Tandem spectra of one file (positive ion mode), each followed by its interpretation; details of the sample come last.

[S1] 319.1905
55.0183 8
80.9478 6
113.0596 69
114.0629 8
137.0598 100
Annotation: C19H27O4+; most likely C19H26O4 as [M+H]+. No structure assigned. tR 312 s.
Peak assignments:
  137.0598 C8H9O2+
  113.0596 C6H9O2+
  55.0183 C3H3O+

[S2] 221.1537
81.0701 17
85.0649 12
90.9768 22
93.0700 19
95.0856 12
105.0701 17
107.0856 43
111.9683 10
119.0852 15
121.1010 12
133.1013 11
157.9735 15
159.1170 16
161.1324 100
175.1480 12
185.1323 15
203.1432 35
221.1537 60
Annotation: C14H21O2+; most likely C14H20O2 as [M+H]+. No structure assigned. tR 309 s.
Peak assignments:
  221.1537 C14H21O2+ (precursor)
  203.1432 C14H19O+ loss of H2O
  185.1323 C14H17+ loss of 2 H2O
  175.1480 C13H19+ loss of CH2O2
  161.1324 C12H17+ loss of C2H4O2
  159.1170 C12H15+ loss of C2H6O2
  133.1013 C10H13+ loss of C4H8O2
  121.1010 C9H13+
  119.0852 C9H11+
  107.0856 C8H11+
  105.0701 C8H9+
  95.0856 C7H11+
  93.0700 C7H9+
  85.0649 C5H9O+
  81.0701 C6H9+

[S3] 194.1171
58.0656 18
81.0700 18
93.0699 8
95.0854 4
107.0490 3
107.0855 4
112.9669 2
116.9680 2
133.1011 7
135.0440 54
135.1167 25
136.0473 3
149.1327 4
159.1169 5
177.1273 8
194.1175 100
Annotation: Composition C11H16NO2+; not identified further. tR 344 s.
Structure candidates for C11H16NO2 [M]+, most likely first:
  (4-carboxyphenyl)methyl-trimethylazanium, C[N+](C)(C)Cc1ccc(C(=O)O)cc1 (0.30)
  other (0.70)
Peak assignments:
  194.1175 C11H16NO2+ (precursor)
  135.1167 C10H15+ loss of CHNO2
  135.0440 C8H7O2+ loss of C3H9N
  133.1011 C10H13+ loss of CH3NO2
  107.0855 C8H11+ loss of C3H5NO2
  107.0490 C7H7O+ loss of C4H9NO
  95.0854 C7H11+ loss of C4H5NO2
  93.0699 C7H9+
  81.0700 C6H9+
  58.0656 C3H8N+

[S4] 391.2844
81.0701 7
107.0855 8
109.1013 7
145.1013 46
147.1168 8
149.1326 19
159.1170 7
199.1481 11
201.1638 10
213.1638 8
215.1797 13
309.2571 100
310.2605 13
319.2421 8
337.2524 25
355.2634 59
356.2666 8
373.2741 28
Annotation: C24H38O4, seen as [M+H]+. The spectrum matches 12-Ketolithocholic acid, OC(=O)CCC(C)C1CCC2C3CCC4CC(O)CCC4(C)C3CC(=O)C12C (MSI level 2). tR 326 s.
Peak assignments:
  373.2741 C24H37O3+ loss of H2O
  355.2634 C24H35O2+ loss of 2 H2O
  337.2524 C24H33O+ loss of 3 H2O
  319.2421 C24H31+ loss of H8O4
  309.2571 C23H33+ loss of CH6O4
  215.1797 C16H23+
  213.1638 C16H21+
  201.1638 C15H21+
  199.1481 C15H19+
  159.1170 C12H15+
  149.1326 C11H17+
  147.1168 C11H15+
  145.1013 C11H13+
  109.1013 C8H13+
  107.0855 C8H11+
  81.0701 C6H9+

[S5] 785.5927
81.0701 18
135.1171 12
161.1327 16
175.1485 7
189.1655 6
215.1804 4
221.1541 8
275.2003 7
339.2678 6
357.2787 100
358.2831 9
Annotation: Composition C48H81O8+; not identified further. Likely class: Steroids and steroid derivatives. tR 310 s.
Structure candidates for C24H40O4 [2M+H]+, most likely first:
  Hyodeoxycholic acid, CC(CCC(=O)O)C1CCC2C3CC(O)C4CC(O)CCC4(C)C3CCC12C (0.30)
  ChenoDeoxyCholic acid, CC(CCC(=O)O)C1CCC2C3C(O)CC4CC(O)CCC4(C)C3CCC12C (0.12)
  CC(CCC(=O)O)C1CCC2C3CCC4CC(O)CCC4(C)C3C(O)CC12C (0.04)
  other (0.54)
Peak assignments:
  357.2787 C24H37O2+
  339.2678 C24H35O+
  275.2003 C18H27O2+
  221.1541 C14H21O2+
  215.1804 C16H23+
  175.1485 C13H19+
  161.1327 C12H17+
  135.1171 C10H15+
  81.0701 C6H9+

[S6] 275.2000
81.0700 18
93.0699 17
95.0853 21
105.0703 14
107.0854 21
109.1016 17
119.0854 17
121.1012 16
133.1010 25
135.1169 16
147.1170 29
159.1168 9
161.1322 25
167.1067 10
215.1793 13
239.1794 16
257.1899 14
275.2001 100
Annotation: Composition C18H27O2+; not identified further. Likely class: Fatty Acyls. tR 344 s.
Peak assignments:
  275.2001 C18H27O2+ (precursor)
  257.1899 C18H25O+ loss of H2O
  239.1794 C18H23+ loss of 2 H2O
  215.1793 C16H23+ loss of C2H4O2
  167.1067 C10H15O2+
  161.1322 C12H17+
  159.1168 C12H15+
  147.1170 C11H15+
  135.1169 C10H15+
  133.1010 C10H13+
  121.1012 C9H13+
  119.0854 C9H11+
  109.1016 C8H13+
  107.0854 C8H11+
  105.0703 C8H9+
  95.0853 C7H11+
  93.0699 C7H9+
  81.0700 C6H9+

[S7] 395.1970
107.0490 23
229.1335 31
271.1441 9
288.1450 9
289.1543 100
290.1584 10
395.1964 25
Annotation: C23H27N2O4+; most likely C23H26N2O4 as [M+H]+. No structure assigned. tR 306 s.
Peak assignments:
  395.1964 C23H27N2O4+ (precursor)
  289.1543 C16H21N2O3+
  271.1441 C16H19N2O2+
  229.1335 C14H17N2O+
  107.0490 C7H7O+

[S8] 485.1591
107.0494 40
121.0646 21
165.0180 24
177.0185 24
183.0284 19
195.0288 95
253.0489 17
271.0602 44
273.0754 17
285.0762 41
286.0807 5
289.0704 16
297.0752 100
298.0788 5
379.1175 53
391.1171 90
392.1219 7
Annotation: C29H25O7+; most likely C29H24O7 as [M+H]+. No structure assigned. tR 350 s.
Peak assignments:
  391.1171 C23H19O6+ loss of C6H6O
  379.1175 C22H19O6+
  297.0752 C17H13O5+
  289.0704 C15H13O6+
  285.0762 C16H13O5+
  273.0754 C15H13O5+
  271.0602 C15H11O5+
  253.0489 C15H9O4+
  195.0288 C9H7O5+
  183.0284 C8H7O5+
  177.0185 C9H5O4+
  165.0180 C8H5O4+
  121.0646 C8H9O+
  107.0494 C7H7O+

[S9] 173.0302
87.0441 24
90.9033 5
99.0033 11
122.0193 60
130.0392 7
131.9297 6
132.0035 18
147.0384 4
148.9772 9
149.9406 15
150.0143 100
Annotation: Unknown. tR 321 s.

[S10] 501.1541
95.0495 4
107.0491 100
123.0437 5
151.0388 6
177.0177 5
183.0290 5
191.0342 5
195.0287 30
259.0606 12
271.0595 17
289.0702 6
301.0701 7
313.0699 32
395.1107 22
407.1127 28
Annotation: C29H25O8+; most likely C29H24O8 as [M+H]+. No structure assigned. Likely class: Diarylheptanoids. tR 317 s.
Structure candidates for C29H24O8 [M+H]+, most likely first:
  gericudranin D, O=C1c2c(O)c(Cc3ccc(O)cc3)c(O)c(Cc3ccc(O)cc3)c2OC(c2ccc(O)cc2)C1O (0.13)
  other (0.87)
Peak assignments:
  407.1127 C23H19O7+ loss of C6H6O
  313.0699 C17H13O6+
  301.0701 C16H13O6+
  289.0702 C15H13O6+
  271.0595 C15H11O5+
  259.0606 C14H11O5+
  195.0287 C9H7O5+
  191.0342 C10H7O4+
  183.0290 C8H7O5+
  177.0177 C9H5O4+
  151.0388 C8H7O3+
  123.0437 C7H7O2+
  107.0491 C7H7O+
  95.0495 C6H7O+

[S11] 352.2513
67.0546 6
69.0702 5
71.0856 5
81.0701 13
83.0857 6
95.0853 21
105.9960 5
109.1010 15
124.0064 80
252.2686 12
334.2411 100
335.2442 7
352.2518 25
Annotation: C17H38NO4S+; most likely C17H37NO4S as [M+H]+. No structure assigned. Likely class: Organic sulfonic acids and derivatives. tR 342 s.
Structure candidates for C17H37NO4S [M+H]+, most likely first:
  Capnine, CC(C)CCCCCCCCCCCC(O)C(N)CS(=O)(=O)O (0.30)
  CCCCCCCCCCCCCCC(O)C(N)CS(=O)(=O)O (in silico) (0.08)
  other (0.62)
Peak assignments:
  352.2518 C17H38NO4S+ (precursor)
  334.2411 C17H36NO3S+ loss of H2O
  252.2686 C17H34N+ loss of H4O4S
  124.0064 C2H6NO3S+
  109.1010 C8H13+
  105.9960 C2H4NO2S+
  95.0853 C7H11+
  83.0857 C6H11+
  81.0701 C6H9+
  71.0856 C5H11+
  69.0702 C5H9+
  67.0546 C5H7+

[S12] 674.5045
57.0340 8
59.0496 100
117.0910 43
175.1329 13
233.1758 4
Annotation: C33H68O12, seen as [M+NH4]+; assigned to PPG (11), CC(O)COC(C)COC(C)COC(C)COC(C)COC(C)COC(C)COC(C)COC(C)COC(C)COC(C)CO. Likely class: Organooxygen compounds. tR 332 s.
Structure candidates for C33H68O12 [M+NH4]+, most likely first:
  PPG (11), CC(O)COC(C)COC(C)COC(C)COC(C)COC(C)COC(C)COC(C)COC(C)COC(C)COC(C)CO (0.94)
  other (0.06)
Peak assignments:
  175.1329 C9H19O3+
  117.0910 C6H13O2+
  59.0496 C3H7O+
  57.0340 C3H5O+

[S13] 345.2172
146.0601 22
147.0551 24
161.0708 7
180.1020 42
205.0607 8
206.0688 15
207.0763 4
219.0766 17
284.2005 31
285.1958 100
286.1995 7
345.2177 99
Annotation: C20H29N2O3+; most likely C20H28N2O3 as [M+H]+. No structure assigned. tR 307 s.
Peak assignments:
  345.2177 C20H29N2O3+ (precursor)
  285.1958 C18H25N2O+ loss of C2H4O2
  284.2005 C19H26NO+ loss of CH3NO2
  219.0766 C11H11N2O3+
  207.0763 C10H11N2O3+
  206.0688 C10H10N2O3+•
  205.0607 C10H9N2O3+
  180.1020 C10H14NO2+
  161.0708 C9H9N2O+
  147.0551 C8H7N2O+
  146.0601 C9H8NO+

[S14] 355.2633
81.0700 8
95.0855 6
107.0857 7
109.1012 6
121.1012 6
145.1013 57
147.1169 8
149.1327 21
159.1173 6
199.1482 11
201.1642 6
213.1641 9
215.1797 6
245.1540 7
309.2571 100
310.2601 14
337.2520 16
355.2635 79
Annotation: Composition C24H35O2+; not identified further. Likely class: Steroids and steroid derivatives. Possibly formed in the source. tR 326 s.
Peak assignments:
  355.2635 C24H35O2+ (precursor)
  337.2520 C24H33O+ loss of H2O
  309.2571 C23H33+ loss of CH2O2
  245.1540 C16H21O2+
  215.1797 C16H23+
  213.1641 C16H21+
  201.1642 C15H21+
  199.1482 C15H19+
  159.1173 C12H15+
  149.1327 C11H17+
  147.1169 C11H15+
  145.1013 C11H13+
  121.1012 C9H13+
  109.1012 C8H13+
  107.0857 C8H11+
  95.0855 C7H11+
  81.0700 C6H9+

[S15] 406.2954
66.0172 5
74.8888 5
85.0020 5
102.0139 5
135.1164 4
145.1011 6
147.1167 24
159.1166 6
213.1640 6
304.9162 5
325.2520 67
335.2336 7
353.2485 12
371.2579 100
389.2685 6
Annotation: Composition C24H40NO4+; not identified further. Likely class: Steroids and steroid derivatives. tR 331 s.
Peak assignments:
  389.2685 C24H37O4+ loss of NH3
  371.2579 C24H35O3+ loss of H2O + NH3
  353.2485 C24H33O2+ loss of 2 H2O + NH3
  325.2520 C23H33O+ loss of CH7NO3
  213.1640 C16H21+
  159.1166 C12H15+
  147.1167 C11H15+
  145.1011 C11H13+
  135.1164 C10H15+

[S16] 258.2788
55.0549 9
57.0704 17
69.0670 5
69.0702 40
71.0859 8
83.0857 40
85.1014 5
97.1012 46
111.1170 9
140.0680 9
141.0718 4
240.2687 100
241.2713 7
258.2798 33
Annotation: C16H36NO+; most likely C16H35NO as [M+H]+. No structure assigned. tR 329 s.
Structure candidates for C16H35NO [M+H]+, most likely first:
  1-aminohexadecan-2-ol, CCCCCCCCCCCCCCC(O)CN (0.22)
  CCCCCCCCCCCCC(O)CCCN (in silico) (0.03)
  other (0.75)
Peak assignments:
  258.2798 C16H36NO+ (precursor)
  240.2687 C16H34N+ loss of H2O
  111.1170 C8H15+
  97.1012 C7H13+
  85.1014 C6H13+
  83.0857 C6H11+
  71.0859 C5H11+
  69.0702 C5H9+
  57.0704 C4H9+
  55.0549 C4H7+

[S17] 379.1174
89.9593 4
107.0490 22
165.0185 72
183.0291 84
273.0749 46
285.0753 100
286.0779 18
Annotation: Composition C22H19O6+; not identified further. Likely class: Diarylheptanoids. tR 312 s.
Peak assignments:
  285.0753 C16H13O5+ loss of C6H6O
  273.0749 C15H13O5+
  183.0291 C8H7O5+
  165.0185 C8H5O4+
  107.0490 C7H7O+

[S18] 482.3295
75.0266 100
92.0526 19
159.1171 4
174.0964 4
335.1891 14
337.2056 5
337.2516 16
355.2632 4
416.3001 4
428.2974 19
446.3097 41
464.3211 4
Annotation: C27H48NO4S+; most likely C27H47NO4S as [M+H]+. No structure assigned. Likely class: Steroids and steroid derivatives. tR 304 s.
Structure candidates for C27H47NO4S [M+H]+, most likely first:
  CSCCNC(=O)CCC(C)C1CCC2C3C(O)C(O)C4CC(O)CCC4(C)C3CCC12C (0.45)
  CSCCNC(=O)CCC(C)C1CCC2C3C(O)CC4CC(O)CCC4(C)C3CC(O)C12C (0.21)
  other (0.34)
Peak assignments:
  464.3211 C27H46NO3S+ loss of H2O
  446.3097 C27H44NO2S+ loss of 2 H2O
  428.2974 C27H42NOS+ loss of 3 H2O
  355.2632 C24H35O2+
  337.2516 C24H33O+
  159.1171 C12H15+
  92.0526 C3H10NS+
  75.0266 C3H7S+

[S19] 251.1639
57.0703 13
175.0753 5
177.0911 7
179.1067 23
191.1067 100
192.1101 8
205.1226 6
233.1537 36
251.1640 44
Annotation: C15H23O3+; most likely C15H22O3 as [M+H]+. No structure assigned. tR 340 s.
Peak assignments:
  251.1640 C15H23O3+ (precursor)
  233.1537 C15H21O2+ loss of H2O
  205.1226 C13H17O2+ loss of C2H6O
  191.1067 C12H15O2+ loss of C3H8O
  179.1067 C11H15O2+ loss of C4H8O
  177.0911 C11H13O2+ loss of C4H10O
  57.0703 C4H9+

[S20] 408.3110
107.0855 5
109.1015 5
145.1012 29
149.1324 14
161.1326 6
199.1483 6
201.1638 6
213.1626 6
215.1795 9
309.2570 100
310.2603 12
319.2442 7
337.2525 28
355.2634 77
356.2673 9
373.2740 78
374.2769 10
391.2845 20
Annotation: Formula C24H38O4, ion [M+NH4]+. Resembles 12-Ketolithocholic acid (CC(CCC(=O)O)C1CCC2C3CCC4CC(O)CCC4(C)C3CC(=O)C12C) but not peak for peak; possibly an isomer. Compound class: Lipids and lipid-like molecules > Steroids and steroid derivatives. tR 327 s.
Peak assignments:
  391.2845 C24H39O4+ loss of NH3
  373.2740 C24H37O3+ loss of H2O + NH3
  355.2634 C24H35O2+ loss of 2 H2O + NH3
  337.2525 C24H33O+ loss of H9NO3
  309.2570 C23H33+ loss of CH9NO4
  109.1015 C8H13+
  107.0855 C8H11+

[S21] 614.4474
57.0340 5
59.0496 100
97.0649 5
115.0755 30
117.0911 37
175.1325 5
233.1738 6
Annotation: C30H64NO11+; most likely C30H60O11 as [M+NH4]+. No structure assigned. Likely class: Organooxygen compounds. tR 324 s.
Structure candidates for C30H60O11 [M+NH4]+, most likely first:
  CC(O)COC(C)COC(C)COC(C)COC(C)COC(C)COC(C)COC(C)COC(C)COCC1CO1 (in silico) (0.16)
  CC(CO)OCC(C)OCC(C)OCC(C)OCC(C)OCC(C)OCC(C)OCC(C)OCC(C)OCC1CO1 (in silico) (0.06)
  other (0.78)
Peak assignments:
  233.1738 C12H25O4+
  175.1325 C9H19O3+
  117.0911 C6H13O2+
  115.0755 C6H11O2+
  97.0649 C6H9O+
  59.0496 C3H7O+
  57.0340 C3H5O+

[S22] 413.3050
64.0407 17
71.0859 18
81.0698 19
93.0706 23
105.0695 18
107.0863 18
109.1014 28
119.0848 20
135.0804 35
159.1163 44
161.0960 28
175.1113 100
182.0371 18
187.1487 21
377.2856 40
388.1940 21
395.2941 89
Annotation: Composition C27H41O3+; not identified further. Likely class: Steroids and steroid derivatives. tR 323 s.
Structure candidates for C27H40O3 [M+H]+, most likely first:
  Calcipotriol, C=C1C(=CC=C2CCCC3(C)C2CCC3C(C)C=CC(O)C2CC2)CC(O)CC1O (0.39)
  CC(CCC(=O)C(C)(C)O)C1CCC2C3C(=O)C=C4C=CCCC4(C)C3CCC12C (0.13)
  CC(CCCC(C)(C)O)C1CCC2C3C=CC4=CC(=O)C5OC5C4(C)C3CCC12C (0.07)
  CC(CO)CC1=C2CC3C4CC=C5CC(O)CCC5(C)C4CCC3(C)C2C(C)C1=O (0.06)
  other (0.35)
Peak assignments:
  395.2941 C27H39O2+ loss of H2O
  187.1487 C14H19+
  175.1113 C12H15O+
  161.0960 C11H13O+
  159.1163 C12H15+
  135.0804 C9H11O+
  119.0848 C9H11+
  109.1014 C8H13+
  107.0863 C8H11+
  105.0695 C8H9+
  93.0706 C7H9+
  81.0698 C6H9+
  71.0859 C5H11+

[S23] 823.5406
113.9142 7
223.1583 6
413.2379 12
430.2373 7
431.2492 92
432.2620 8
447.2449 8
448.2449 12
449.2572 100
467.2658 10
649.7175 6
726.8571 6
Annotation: Unknown. tR 346 s.

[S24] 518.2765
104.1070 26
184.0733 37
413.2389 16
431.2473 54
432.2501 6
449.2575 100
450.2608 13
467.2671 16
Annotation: Unknown. tR 344 s.

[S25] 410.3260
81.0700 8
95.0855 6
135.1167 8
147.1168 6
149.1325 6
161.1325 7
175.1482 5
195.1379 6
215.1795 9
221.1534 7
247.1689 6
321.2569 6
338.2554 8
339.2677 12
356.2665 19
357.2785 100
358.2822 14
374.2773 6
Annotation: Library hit: Deoxycholic acid; C24H40O4; [M+NH4]+; CC(CCC(=O)O)C1CCC2C3CCC4CC(O)CCC4(C)C3CC(O)C12C. The spectrum does not separate it from ChenoDeoxyCholic acid (CC(CCC(=O)O)C1CCC2C3C(O)CC4CC(O)CCC4(C)C3CCC12C). tR 345 s.
Peak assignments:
  357.2785 C24H37O2+ loss of 2 H2O + NH3
  339.2677 C24H35O+ loss of H9NO3
  321.2569 C24H33+ loss of H11NO4
  221.1534 C14H21O2+
  215.1795 C16H23+
  195.1379 C12H19O2+
  175.1482 C13H19+
  161.1325 C12H17+
  149.1325 C11H17+
  147.1168 C11H15+
  135.1167 C10H15+
  95.0855 C7H11+
  81.0700 C6H9+

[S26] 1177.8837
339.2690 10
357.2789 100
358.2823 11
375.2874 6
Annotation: Unknown. tR 346 s.

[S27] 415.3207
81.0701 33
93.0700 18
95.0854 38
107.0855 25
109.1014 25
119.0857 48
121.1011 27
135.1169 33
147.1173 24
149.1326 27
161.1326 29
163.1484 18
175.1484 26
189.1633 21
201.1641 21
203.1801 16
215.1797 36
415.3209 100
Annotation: Composition C27H43O3+; not identified further. Likely class: Steroids and steroid derivatives. tR 339 s.
Peak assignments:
  415.3209 C27H43O3+ (precursor)
  215.1797 C16H23+
  203.1801 C15H23+
  201.1641 C15H21+
  189.1633 C14H21+
  175.1484 C13H19+
  163.1484 C12H19+
  161.1326 C12H17+
  149.1326 C11H17+
  147.1173 C11H15+
  135.1169 C10H15+
  121.1011 C9H13+
  119.0857 C9H11+
  109.1014 C8H13+
  107.0855 C8H11+
  95.0854 C7H11+
  93.0700 C7H9+
  81.0701 C6H9+

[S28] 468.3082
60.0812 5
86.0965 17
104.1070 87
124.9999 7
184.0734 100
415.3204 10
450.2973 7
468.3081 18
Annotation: Lipid: LPC 14:0 (C22H46NO7P, [M+H]+). tR 339 s.
Peak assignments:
  468.3081 C22H47NO7P+ (precursor)
  450.2973 C22H45NO6P+ loss of H2O
  184.0734 C5H15NO4P+
  124.9999 C2H6O4P+
  104.1070 C5H14NO+
  86.0965 C5H12N+
  60.0812 C3H10N+

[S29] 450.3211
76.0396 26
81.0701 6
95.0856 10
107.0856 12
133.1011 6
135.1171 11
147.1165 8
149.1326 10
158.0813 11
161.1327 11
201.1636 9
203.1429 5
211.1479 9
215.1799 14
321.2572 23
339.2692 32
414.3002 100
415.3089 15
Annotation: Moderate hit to Glycoursodeoxycholic acid, CC(CCC(=O)NCC(=O)O)C1CCC2C3C(O)CC4CC(O)CCC4(C)C3CCC12C; C26H43NO5 as [M+H]+. The formula is firmer than the structure. Ambiguous: glycodeoxycholic acid (CC(CCC(=O)NCC(=O)O)C1CCC2C3CCC4CC(O)CCC4(C)C3CC(O)C12C) fits too. Belongs to Steroids and steroid derivatives. tR 310 s.
Peak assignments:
  414.3002 C26H40NO3+ loss of 2 H2O
  339.2692 C24H35O+
  321.2572 C24H33+
  215.1799 C16H23+
  211.1479 C16H19+
  201.1636 C15H21+
  161.1327 C12H17+
  158.0813 C7H12NO3+
  149.1326 C11H17+
  147.1165 C11H15+
  135.1171 C10H15+
  133.1011 C10H13+
  107.0856 C8H11+
  95.0856 C7H11+
  81.0701 C6H9+
  76.0396 C2H6NO2+

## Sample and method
Species: Mus musculus
Mass spectrometer: Q Exactive
Preparation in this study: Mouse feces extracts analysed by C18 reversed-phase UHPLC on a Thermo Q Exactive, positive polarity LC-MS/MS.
Material: feces
Medium: high-fat diet
Genotype: Fpr1 knockout
Study: SEED - Fpr1
